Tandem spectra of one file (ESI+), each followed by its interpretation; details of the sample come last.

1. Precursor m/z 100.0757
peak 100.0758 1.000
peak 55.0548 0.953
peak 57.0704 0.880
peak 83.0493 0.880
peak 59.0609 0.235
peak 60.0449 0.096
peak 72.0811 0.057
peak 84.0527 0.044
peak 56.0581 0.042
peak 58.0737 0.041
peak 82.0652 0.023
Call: The ion is C5H10NO+. Confidence 1.00. Elutes at 168 s.
Peaks: m/z 55.0548 C4H7+ | m/z 57.0704 C4H9+ | m/z 60.0449 C2H6NO+ | m/z 72.0811 C4H10N+ | m/z 83.0493 C5H7O+ | m/z 100.0758 C5H10NO+ (precursor)

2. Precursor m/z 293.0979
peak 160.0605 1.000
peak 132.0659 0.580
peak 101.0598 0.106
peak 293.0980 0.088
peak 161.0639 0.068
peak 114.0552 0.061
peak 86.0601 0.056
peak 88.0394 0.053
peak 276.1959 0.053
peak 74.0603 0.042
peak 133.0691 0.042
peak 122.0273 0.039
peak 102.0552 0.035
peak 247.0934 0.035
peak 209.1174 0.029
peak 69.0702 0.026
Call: Level 2: EDTA | C10H16N2O8 | [M+H]+ | O=C(O)CN(CCN(CC(=O)O)CC(=O)O)CC(=O)O. Belongs to Carboxylic acids and derivatives. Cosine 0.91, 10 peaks. Elutes at 195 s.
Peaks: m/z 74.0603 C3H8NO+ | m/z 86.0601 C4H8NO+ | m/z 88.0394 C3H6NO2+ | m/z 102.0552 C4H8NO2+ | m/z 114.0552 C5H8NO2+ | m/z 132.0659 C5H10NO3+ | m/z 160.0605 C6H10NO4+ (piece *CCN(CC(=O)O)CC(=O)O) | m/z 247.0934 C9H15N2O6+ | m/z 293.0980 C10H17N2O8+ (precursor)

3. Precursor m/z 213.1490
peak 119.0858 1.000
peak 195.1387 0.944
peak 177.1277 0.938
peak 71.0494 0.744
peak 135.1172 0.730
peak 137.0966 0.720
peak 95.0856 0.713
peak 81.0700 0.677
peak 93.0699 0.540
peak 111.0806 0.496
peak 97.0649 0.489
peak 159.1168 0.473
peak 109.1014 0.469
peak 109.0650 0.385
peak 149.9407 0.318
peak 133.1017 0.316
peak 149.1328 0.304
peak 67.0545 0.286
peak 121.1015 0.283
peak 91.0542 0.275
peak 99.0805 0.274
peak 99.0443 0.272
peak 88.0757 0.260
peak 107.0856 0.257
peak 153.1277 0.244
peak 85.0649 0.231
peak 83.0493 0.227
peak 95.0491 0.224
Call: The ion is C12H21O3+. Confidence 1.00. Elutes at 191 s.
Peaks: m/z 67.0545 C5H7+ | m/z 71.0494 C4H7O+ | m/z 81.0700 C6H9+ | m/z 83.0493 C5H7O+ | m/z 85.0649 C5H9O+ | m/z 91.0542 C7H7+ | m/z 93.0699 C7H9+ | m/z 95.0491 C6H7O+ | m/z 95.0856 C7H11+ | m/z 97.0649 C6H9O+ | m/z 99.0443 C5H7O2+ | m/z 99.0805 C6H11O+ | m/z 107.0856 C8H11+ | m/z 109.0650 C7H9O+ | m/z 109.1014 C8H13+ | m/z 111.0806 C7H11O+ | m/z 119.0858 C9H11+ | m/z 121.1015 C9H13+ | m/z 133.1017 C10H13+ | m/z 135.1172 C10H15+ | m/z 137.0966 C9H13O+ | m/z 149.1328 C11H17+ | m/z 153.1277 C10H17O+ | m/z 159.1168 C12H15+ | m/z 177.1277 C12H17O+ | m/z 195.1387 C12H19O2+

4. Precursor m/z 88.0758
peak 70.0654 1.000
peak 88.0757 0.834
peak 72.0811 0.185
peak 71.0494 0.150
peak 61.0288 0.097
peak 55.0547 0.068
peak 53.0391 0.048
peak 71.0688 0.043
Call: The ion is C4H10NO+. Confidence 1.00. Elutes at 189 s.
Peaks: m/z 53.0391 C4H5+ | m/z 70.0654 C4H8N+ | m/z 71.0494 C4H7O+ | m/z 88.0757 C4H10NO+ (precursor)

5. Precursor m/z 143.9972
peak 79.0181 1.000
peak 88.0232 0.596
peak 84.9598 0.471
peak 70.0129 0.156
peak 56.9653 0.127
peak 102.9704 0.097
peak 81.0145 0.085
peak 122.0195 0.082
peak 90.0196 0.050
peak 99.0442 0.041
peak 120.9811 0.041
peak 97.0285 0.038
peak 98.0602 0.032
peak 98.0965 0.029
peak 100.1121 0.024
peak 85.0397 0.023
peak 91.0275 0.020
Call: No annotation. Elutes at 197 s.

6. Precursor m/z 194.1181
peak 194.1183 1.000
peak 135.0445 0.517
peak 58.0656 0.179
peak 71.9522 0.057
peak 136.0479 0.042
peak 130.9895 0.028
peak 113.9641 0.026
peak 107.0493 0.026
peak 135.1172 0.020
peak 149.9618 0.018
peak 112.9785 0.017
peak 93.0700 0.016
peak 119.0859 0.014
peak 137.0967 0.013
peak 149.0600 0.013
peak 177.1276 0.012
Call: The ion is C11H16NO2+. Confidence 1.00. Elutes at 186 s.
Peaks: m/z 58.0656 C3H8N+ | m/z 107.0493 C7H7O+ | m/z 135.0445 C8H7O2+ | m/z 194.1183 C11H16NO2+ (precursor)
Structure candidates for C11H16NO2 [M]+, most likely first: (4-carboxyphenyl)methyl-trimethylazanium, C[N+](C)(C)Cc1ccc(C(=O)O)cc1: 0.30 | not listed: 0.70

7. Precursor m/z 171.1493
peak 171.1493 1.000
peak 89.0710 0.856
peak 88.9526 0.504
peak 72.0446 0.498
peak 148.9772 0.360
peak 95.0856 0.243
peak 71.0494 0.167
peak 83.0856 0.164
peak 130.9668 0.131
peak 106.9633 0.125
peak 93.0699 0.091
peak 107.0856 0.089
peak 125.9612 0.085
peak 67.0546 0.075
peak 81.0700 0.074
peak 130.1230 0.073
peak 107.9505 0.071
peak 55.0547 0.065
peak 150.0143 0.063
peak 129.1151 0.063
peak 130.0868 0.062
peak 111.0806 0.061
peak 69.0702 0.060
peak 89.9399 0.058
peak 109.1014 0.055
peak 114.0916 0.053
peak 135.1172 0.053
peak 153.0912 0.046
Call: The ion is C9H19N2O+. Confidence 0.96. Elutes at 209 s.
Peaks: m/z 55.0547 C4H7+ | m/z 67.0546 C5H7+ | m/z 69.0702 C5H9+ | m/z 71.0494 C4H7O+ | m/z 72.0446 C3H6NO+ | m/z 81.0700 C6H9+ | m/z 83.0856 C6H11+ | m/z 89.0710 C3H9N2O+ | m/z 93.0699 C7H9+ | m/z 95.0856 C7H11+ | m/z 107.0856 C8H11+ | m/z 109.1014 C8H13+ | m/z 111.0806 C7H11O+ | m/z 114.0916 C6H12NO+ | m/z 130.1230 C7H16NO+ | m/z 171.1493 C9H19N2O+ (precursor)
Structure candidates for C9H18N2O [M+H]+, most likely first: 3-Cyclohexyl-1,1-dimethylurea, CN(C)C(=O)NC1CCCCC1: 0.37 | not listed: 0.63

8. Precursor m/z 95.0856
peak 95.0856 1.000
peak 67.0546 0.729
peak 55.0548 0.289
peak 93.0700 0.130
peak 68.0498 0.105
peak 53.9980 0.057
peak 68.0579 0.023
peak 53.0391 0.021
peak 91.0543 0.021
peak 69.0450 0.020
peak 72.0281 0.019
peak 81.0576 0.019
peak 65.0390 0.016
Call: The ion is C7H11+. May be an in-source fragment. Confidence 1.00. Elutes at 180 s.
Peaks: m/z 55.0548 C4H7+ | m/z 67.0546 C5H7+ | m/z 95.0856 C7H11+ (precursor)

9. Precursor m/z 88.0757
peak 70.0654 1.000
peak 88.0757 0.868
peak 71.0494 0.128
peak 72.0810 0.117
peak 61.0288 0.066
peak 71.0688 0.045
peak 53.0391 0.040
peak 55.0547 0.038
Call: Likely formula C4H9NO ([M+H]+, ion C4H10NO+). Confidence 0.93. Elutes at 211 s.
Peaks: m/z 70.0654 C4H8N+ | m/z 71.0494 C4H7O+ | m/z 88.0757 C4H10NO+ (precursor)
Structure candidates for C4H9NO [M+H]+, most likely first: Isobutyramide, CC(C)C(N)=O: 0.38 | 3-aminobutan-2-one, CC(=O)C(C)N: 0.05 | not listed: 0.57

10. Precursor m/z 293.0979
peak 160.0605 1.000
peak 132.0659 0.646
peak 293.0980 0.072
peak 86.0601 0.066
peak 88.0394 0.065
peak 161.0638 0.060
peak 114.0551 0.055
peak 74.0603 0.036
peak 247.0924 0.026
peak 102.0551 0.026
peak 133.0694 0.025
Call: Level 2: EDTA | C10H16N2O8 | [M+H]+ | O=C(O)CN(CCN(CC(=O)O)CC(=O)O)CC(=O)O. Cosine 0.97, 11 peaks. Elutes at 209 s.
Peaks: m/z 74.0603 C3H8NO+ | m/z 86.0601 C4H8NO+ | m/z 88.0394 C3H6NO2+ | m/z 102.0551 C4H8NO2+ | m/z 114.0551 C5H8NO2+ | m/z 132.0659 C5H10NO3+ | m/z 160.0605 C6H10NO4+ (piece *CCN(CC(=O)O)CC(=O)O) | m/z 247.0924 C9H15N2O6+ | m/z 293.0980 C10H17N2O8+ (precursor)

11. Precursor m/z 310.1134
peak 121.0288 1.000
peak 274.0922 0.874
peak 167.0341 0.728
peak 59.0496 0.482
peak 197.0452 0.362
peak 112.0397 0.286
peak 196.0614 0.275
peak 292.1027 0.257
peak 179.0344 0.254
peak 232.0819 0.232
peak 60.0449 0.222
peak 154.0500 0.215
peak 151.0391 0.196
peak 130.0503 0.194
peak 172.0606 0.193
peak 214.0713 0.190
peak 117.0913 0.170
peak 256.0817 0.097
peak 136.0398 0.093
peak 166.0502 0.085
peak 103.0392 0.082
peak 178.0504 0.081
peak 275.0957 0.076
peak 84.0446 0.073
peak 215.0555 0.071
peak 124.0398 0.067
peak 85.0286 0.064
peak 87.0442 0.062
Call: Level 2: N-acetylneuraminate | C11H19NO9 | [M+H]+ | CC(O)=NC1C(O)CC(O)(C(=O)O)OC1C(O)C(O)CO Alternative with the same formula: Aceneuramic acid (CC(=O)NC(C(O)CC(=O)C(=O)O)C(O)C(O)C(O)CO). Elutes at 176 s.
Peaks: m/z 60.0449 C2H6NO+ | m/z 84.0446 C4H6NO+ | m/z 85.0286 C4H5O2+ | m/z 103.0392 C4H7O3+ | m/z 112.0397 C5H6NO2+ | m/z 121.0288 C7H5O2+ | m/z 124.0398 C6H6NO2+ | m/z 130.0503 C5H8NO3+ | m/z 136.0398 C7H6NO2+ | m/z 151.0391 C8H7O3+ | m/z 154.0500 C7H8NO3+ | m/z 166.0502 C8H8NO3+ | m/z 167.0341 C8H7O4+ | m/z 172.0606 C7H10NO4+ | m/z 178.0504 C9H8NO3+ | m/z 179.0344 C9H7O4+ | m/z 196.0614 C9H10NO4+ | m/z 197.0452 C9H9O5+ | m/z 214.0713 C9H12NO5+ | m/z 215.0555 C9H11O6+ | m/z 232.0819 C9H14NO6+ | m/z 256.0817 C11H14NO6+ | m/z 274.0922 C11H16NO7+ | m/z 292.1027 C11H18NO8+

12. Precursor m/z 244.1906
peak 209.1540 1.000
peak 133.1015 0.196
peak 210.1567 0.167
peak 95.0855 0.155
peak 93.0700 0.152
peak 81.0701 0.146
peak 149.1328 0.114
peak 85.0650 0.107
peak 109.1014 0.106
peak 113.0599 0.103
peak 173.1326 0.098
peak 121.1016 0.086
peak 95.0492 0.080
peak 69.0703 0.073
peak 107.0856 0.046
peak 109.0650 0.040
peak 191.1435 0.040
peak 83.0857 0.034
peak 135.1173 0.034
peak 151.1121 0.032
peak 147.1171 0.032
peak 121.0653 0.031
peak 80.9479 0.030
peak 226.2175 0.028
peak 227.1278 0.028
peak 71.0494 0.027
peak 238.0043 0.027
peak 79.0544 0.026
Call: Likely formula C13H22O3 ([M+NH4]+, ion C13H26NO3+). Confidence 0.96. Elutes at 202 s.
Peaks: m/z 69.0703 C5H9+ | m/z 81.0701 C6H9+ | m/z 85.0650 C5H9O+ | m/z 93.0700 C7H9+ | m/z 95.0492 C6H7O+ | m/z 95.0855 C7H11+ | m/z 107.0856 C8H11+ | m/z 109.0650 C7H9O+ | m/z 109.1014 C8H13+ | m/z 113.0599 C6H9O2+ | m/z 121.1016 C9H13+ | m/z 133.1015 C10H13+ | m/z 149.1328 C11H17+ | m/z 173.1326 C13H17+ | m/z 191.1435 C13H19O+ | m/z 209.1540 C13H21O2+
Structure candidates for C13H22O3 [M+NH4]+, most likely first: tridecane-2,5,12-trione, CC(=O)CCCCCCC(=O)CCC(C)=O: 0.11 | not listed: 0.89

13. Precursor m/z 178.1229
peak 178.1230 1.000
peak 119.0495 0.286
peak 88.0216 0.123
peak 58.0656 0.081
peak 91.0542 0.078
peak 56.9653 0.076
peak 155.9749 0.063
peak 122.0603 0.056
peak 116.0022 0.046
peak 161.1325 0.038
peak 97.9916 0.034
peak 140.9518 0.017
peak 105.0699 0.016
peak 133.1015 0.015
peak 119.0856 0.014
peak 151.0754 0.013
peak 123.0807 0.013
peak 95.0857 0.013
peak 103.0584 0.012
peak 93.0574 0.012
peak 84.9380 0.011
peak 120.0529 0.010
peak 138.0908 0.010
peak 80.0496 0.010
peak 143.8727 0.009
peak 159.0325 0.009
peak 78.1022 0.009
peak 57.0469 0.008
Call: Likely formula C11H15NO ([M+H]+, ion C11H16NO+). Confidence 0.92. Elutes at 223 s.
Peaks: m/z 58.0656 C3H8N+ | m/z 91.0542 C7H7+ | m/z 95.0857 C7H11+ | m/z 105.0699 C8H9+ | m/z 119.0495 C8H7O+ | m/z 119.0856 C9H11+ | m/z 122.0603 C7H8NO+ | m/z 123.0807 C8H11O+ | m/z 133.1015 C10H13+ | m/z 178.1230 C11H16NO+ (precursor)

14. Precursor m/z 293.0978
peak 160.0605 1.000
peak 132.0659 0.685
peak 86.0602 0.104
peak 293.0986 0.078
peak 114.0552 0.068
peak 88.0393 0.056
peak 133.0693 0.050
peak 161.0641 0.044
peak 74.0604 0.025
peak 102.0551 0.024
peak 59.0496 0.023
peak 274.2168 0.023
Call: EDTA, C10H16N2O8, [M+H]+, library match (level 2). SMILES O=C(O)CN(CCN(CC(=O)O)CC(=O)O)CC(=O)O. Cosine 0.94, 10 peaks. Elutes at 224 s.
Peaks: m/z 74.0604 C3H8NO+ | m/z 86.0602 C4H8NO+ | m/z 88.0393 C3H6NO2+ | m/z 102.0551 C4H8NO2+ | m/z 114.0552 C5H8NO2+ | m/z 132.0659 C5H10NO3+ | m/z 160.0605 C6H10NO4+ (piece *CCN(CC(=O)O)CC(=O)O) | m/z 293.0986 C10H17N2O8+ (precursor)

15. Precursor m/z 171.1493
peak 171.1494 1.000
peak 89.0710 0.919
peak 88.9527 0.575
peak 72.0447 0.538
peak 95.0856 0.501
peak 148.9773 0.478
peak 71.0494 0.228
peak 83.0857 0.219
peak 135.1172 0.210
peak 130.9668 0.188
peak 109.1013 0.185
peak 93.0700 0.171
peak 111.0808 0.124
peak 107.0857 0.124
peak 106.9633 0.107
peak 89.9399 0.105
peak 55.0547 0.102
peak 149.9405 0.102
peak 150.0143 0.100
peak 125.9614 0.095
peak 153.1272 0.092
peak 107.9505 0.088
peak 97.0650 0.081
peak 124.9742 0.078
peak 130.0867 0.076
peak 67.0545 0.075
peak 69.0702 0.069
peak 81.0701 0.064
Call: The ion is C9H19N2O+. Confidence 0.96. Elutes at 185 s.
Peaks: m/z 55.0547 C4H7+ | m/z 67.0545 C5H7+ | m/z 69.0702 C5H9+ | m/z 71.0494 C4H7O+ | m/z 72.0447 C3H6NO+ | m/z 81.0701 C6H9+ | m/z 83.0857 C6H11+ | m/z 89.0710 C3H9N2O+ | m/z 93.0700 C7H9+ | m/z 95.0856 C7H11+ | m/z 97.0650 C6H9O+ | m/z 107.0857 C8H11+ | m/z 109.1013 C8H13+ | m/z 111.0808 C7H11O+ | m/z 171.1494 C9H19N2O+ (precursor)
Structure candidates for C9H18N2O [M+H]+, most likely first: 3-Cyclohexyl-1,1-dimethylurea, CN(C)C(=O)NC1CCCCC1: 0.37 | not listed: 0.63

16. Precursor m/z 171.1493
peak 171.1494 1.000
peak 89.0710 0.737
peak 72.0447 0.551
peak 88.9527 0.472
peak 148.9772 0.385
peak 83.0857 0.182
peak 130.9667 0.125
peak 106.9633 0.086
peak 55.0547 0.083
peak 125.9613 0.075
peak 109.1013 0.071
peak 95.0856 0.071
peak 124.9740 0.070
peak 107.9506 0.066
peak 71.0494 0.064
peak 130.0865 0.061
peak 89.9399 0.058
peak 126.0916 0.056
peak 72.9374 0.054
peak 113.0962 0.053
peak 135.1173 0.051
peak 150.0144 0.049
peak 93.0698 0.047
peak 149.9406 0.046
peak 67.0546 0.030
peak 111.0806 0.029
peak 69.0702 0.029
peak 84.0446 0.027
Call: The ion is C9H19N2O+. Confidence 0.96. Elutes at 219 s.
Peaks: m/z 55.0547 C4H7+ | m/z 67.0546 C5H7+ | m/z 71.0494 C4H7O+ | m/z 72.0447 C3H6NO+ | m/z 83.0857 C6H11+ | m/z 89.0710 C3H9N2O+ | m/z 93.0698 C7H9+ | m/z 95.0856 C7H11+ | m/z 109.1013 C8H13+ | m/z 113.0962 C7H13O+ | m/z 126.0916 C7H12NO+ | m/z 171.1494 C9H19N2O+ (precursor)
Structure candidates for C9H18N2O [M+H]+, most likely first: 3-Cyclohexyl-1,1-dimethylurea, CN(C)C(=O)NC1CCCCC1: 0.38 | not listed: 0.62

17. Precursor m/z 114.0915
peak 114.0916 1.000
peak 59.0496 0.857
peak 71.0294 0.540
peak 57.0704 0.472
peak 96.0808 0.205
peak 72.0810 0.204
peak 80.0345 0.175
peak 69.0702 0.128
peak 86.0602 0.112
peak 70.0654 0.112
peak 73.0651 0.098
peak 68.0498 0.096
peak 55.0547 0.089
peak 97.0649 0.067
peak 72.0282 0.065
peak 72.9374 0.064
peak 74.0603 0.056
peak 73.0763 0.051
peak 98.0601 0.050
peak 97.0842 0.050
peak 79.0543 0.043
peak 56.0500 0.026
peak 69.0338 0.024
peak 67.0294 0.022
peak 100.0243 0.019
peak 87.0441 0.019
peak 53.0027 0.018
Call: Likely formula C6H11NO ([M+H]+, ion C6H12NO+). Confidence 0.96. Elutes at 202 s.
Peaks: m/z 55.0547 C4H7+ | m/z 57.0704 C4H9+ | m/z 59.0496 C3H7O+ | m/z 68.0498 C4H6N+ | m/z 69.0702 C5H9+ | m/z 70.0654 C4H8N+ | m/z 72.0810 C4H10N+ | m/z 73.0651 C4H9O+ | m/z 74.0603 C3H8NO+ | m/z 79.0543 C6H7+ | m/z 86.0602 C4H8NO+ | m/z 96.0808 C6H10N+ | m/z 97.0649 C6H9O+ | m/z 98.0601 C5H8NO+ | m/z 114.0916 C6H12NO+ (precursor)

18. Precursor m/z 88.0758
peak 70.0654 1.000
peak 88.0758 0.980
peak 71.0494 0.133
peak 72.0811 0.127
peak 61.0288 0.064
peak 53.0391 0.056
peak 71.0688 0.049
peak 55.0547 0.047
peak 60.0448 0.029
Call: The ion is C4H10NO+. Confidence 1.00. Elutes at 221 s.
Peaks: m/z 53.0391 C4H5+ | m/z 70.0654 C4H8N+ | m/z 71.0494 C4H7O+ | m/z 88.0758 C4H10NO+ (precursor)

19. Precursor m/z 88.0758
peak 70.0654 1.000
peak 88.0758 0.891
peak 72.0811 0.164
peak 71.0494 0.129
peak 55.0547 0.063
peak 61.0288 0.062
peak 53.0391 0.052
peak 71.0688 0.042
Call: The ion is C4H10NO+. Confidence 1.00. Elutes at 200 s.
Peaks: m/z 53.0391 C4H5+ | m/z 70.0654 C4H8N+ | m/z 71.0494 C4H7O+ | m/z 88.0758 C4H10NO+ (precursor)

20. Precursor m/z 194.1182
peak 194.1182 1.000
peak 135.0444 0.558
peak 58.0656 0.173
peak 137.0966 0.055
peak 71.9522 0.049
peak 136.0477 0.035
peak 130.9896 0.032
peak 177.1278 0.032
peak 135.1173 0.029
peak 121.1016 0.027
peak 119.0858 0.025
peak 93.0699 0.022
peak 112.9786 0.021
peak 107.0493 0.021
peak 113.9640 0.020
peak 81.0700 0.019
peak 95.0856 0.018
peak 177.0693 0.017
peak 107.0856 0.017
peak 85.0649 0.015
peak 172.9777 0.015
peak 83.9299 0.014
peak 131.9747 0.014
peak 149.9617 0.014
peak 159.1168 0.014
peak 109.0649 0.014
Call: The ion is C11H16NO2+. Confidence 1.00. Elutes at 197 s.
Peaks: m/z 58.0656 C3H8N+ | m/z 119.0858 C9H11+ | m/z 121.1016 C9H13+ | m/z 135.0444 C8H7O2+ | m/z 135.1173 C10H15+ | m/z 137.0966 C9H13O+ | m/z 194.1182 C11H16NO2+ (precursor)
Structure candidates for C11H16NO2 [M]+, most likely first: (4-carboxyphenyl)methyl-trimethylazanium, C[N+](C)(C)Cc1ccc(C(=O)O)cc1: 0.30 | not listed: 0.70

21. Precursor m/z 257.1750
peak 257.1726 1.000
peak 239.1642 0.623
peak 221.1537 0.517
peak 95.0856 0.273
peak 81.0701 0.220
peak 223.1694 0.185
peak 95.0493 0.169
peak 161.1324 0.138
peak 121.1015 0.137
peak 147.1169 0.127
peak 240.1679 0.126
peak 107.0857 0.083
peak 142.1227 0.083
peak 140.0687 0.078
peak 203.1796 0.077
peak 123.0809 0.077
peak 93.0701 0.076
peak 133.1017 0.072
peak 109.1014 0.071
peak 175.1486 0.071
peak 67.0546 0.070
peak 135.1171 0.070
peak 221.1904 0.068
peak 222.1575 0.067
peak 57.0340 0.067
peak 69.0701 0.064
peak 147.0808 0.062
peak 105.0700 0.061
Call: No annotation. Elutes at 223 s.

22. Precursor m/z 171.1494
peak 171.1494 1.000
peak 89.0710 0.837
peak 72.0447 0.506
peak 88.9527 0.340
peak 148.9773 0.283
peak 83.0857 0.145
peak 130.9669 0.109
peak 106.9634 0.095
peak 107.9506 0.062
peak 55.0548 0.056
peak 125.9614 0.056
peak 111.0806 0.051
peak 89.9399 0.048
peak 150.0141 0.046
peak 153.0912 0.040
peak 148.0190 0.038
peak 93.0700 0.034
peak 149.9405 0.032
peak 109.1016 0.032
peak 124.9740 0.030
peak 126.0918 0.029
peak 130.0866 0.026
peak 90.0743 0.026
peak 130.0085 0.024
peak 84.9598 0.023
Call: The ion is C9H19N2O+. Confidence 0.96. Elutes at 173 s.
Peaks: m/z 55.0548 C4H7+ | m/z 72.0447 C3H6NO+ | m/z 83.0857 C6H11+ | m/z 89.0710 C3H9N2O+ | m/z 93.0700 C7H9+ | m/z 111.0806 C7H11O+ | m/z 171.1494 C9H19N2O+ (precursor)
Structure candidates for C9H18N2O [M+H]+, most likely first: 3-Cyclohexyl-1,1-dimethylurea, CN(C)C(=O)NC1CCCCC1: 0.38 | not listed: 0.62

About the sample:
Species: Mus musculus
MS platform: Q Exactive
Material: blood plasma
Time: 10 weeks
Dataset: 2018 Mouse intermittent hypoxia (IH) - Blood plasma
Keywords: intermittent hypoxia, Blood plasma
Repository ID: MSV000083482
